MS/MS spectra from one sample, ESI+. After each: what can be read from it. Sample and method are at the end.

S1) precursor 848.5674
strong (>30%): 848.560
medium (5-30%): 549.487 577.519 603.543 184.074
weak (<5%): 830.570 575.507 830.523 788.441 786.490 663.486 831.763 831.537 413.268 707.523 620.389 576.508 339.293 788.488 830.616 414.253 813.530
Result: Not annotated. tR 4.1 min.

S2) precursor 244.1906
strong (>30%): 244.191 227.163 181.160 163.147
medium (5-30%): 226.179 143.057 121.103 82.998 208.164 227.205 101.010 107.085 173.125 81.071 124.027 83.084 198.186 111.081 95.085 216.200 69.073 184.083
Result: The ion is C13H26NO3+. Estimated probability 1.00. tR 3.3 min.
Chance of each structure for C13H25NO3 [M+H]+: 13-amino-13-oxotridecanoic acid, NC(=O)CCCCCCCCCCCC(=O)O (in silico): 0.11; not listed: 0.89
Assigned peaks: 244.191: C13H26NO3+ (precursor); 227.163: C13H23O3+ (NH3 lost); 226.179: C13H24NO2+ (H2O lost); 198.186: C12H24NO+ (CH2O2 lost); 163.147: C12H19+ (CH7NO3 lost); 111.081: C7H11O+ (C6H15NO2 lost); 107.085: C8H11+ (C5H15NO3 lost); 95.085: C7H11+ (C6H15NO3 lost); 81.071: C6H9+ (C7H17NO3 lost)

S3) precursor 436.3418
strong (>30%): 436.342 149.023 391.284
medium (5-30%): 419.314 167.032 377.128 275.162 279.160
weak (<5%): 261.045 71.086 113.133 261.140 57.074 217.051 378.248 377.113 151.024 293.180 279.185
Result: Likely formula C26H42O4 ([M+NH4]+, ion C26H46NO4+). Estimated probability 0.92. tR 5.0 min.
Assigned peaks: 436.342: C26H46NO4+ (precursor); 419.314: C26H43O4+ (NH3 lost); 391.284: C24H39O4+ (C2H7N lost); 279.160: C16H23O4+ (C10H23N lost); 149.023: C8H5O3+; 113.133: C8H17+; 71.086: C5H11+

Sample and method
Organism: Homo sapiens
Sample: treatment: oleic acid 200 uM; strain: HuH-7 Lok; genotype: empty vector control; method: positive mode QTOF lipidomics; time: 24 h; material: cultured hepatoma cells; medium: delipidated serum DMEM
Project: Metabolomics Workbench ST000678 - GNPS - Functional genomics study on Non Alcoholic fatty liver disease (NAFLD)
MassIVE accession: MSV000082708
